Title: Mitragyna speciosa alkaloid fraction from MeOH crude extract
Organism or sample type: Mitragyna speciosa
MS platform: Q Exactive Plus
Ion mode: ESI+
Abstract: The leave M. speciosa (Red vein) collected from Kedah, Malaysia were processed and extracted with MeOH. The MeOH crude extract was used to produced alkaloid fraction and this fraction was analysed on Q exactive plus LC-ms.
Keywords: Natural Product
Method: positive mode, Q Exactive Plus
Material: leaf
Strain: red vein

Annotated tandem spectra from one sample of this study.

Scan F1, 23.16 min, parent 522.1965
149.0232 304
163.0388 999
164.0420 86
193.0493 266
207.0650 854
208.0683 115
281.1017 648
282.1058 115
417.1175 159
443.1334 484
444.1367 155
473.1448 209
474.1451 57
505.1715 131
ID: Likely formula C25H28O11 ([M+NH4]+, ion C25H32NO11+). (p = 0.97).
Peaks: 149.0232 C8H5O3+ | 163.0388 C9H7O3+ | 193.0493 C10H9O4+ | 207.0650 C11H11O4+ | 281.1017 C14H17O6+ | 417.1175 C21H21O9+ (C4H11NO2 lost) | 443.1334 C23H23O9+ (C2H9NO2 lost) | 473.1448 C24H25O10+ (CH7NO lost) | 505.1715 C25H29O11+ (NH3 lost)

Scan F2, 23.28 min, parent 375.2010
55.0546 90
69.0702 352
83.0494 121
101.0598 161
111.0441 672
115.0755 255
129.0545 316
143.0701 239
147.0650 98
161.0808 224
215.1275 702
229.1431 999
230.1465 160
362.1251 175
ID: Likely formula C18H30O8 ([M+H]+, ion C18H31O8+). Class: Carboxylic acids and derivatives. (p = 0.96).
Peaks: 55.0546 C4H7+ | 69.0702 C5H9+ | 83.0494 C5H7O+ | 101.0598 C5H9O2+ | 111.0441 C6H7O2+ | 115.0755 C6H11O2+ | 129.0545 C6H9O3+ | 143.0701 C7H11O3+ | 147.0650 C6H11O4+ | 161.0808 C7H13O4+ | 215.1275 C11H19O4+ (C7H12O4 lost) | 229.1431 C12H21O4+ (C6H10O4 lost)

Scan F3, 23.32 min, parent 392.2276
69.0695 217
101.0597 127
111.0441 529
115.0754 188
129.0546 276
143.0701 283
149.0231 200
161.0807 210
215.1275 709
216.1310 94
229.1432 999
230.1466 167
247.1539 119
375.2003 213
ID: Likely formula C18H30O8 ([M+NH4]+, ion C18H34NO8+). Class: Carboxylic acids and derivatives. (p = 0.97).
Ranked candidates for C18H30O8 [M+NH4]+: CC(C)(COC(=O)CCCCCC(=O)O)COC(=O)CCCCC(=O)O (in silico) (0.15) | something else (0.85)
Peaks: 69.0695 C5H9+ | 101.0597 C5H9O2+ | 111.0441 C6H7O2+ | 115.0754 C6H11O2+ | 129.0546 C6H9O3+ | 143.0701 C7H11O3+ | 149.0231 C8H5O3+ | 161.0807 C7H13O4+ | 215.1275 C11H19O4+ (C7H15NO4 lost) | 229.1432 C12H21O4+ (C6H13NO4 lost) | 247.1539 C12H23O5+ (C6H11NO3 lost) | 375.2003 C18H31O8+ (NH3 lost)
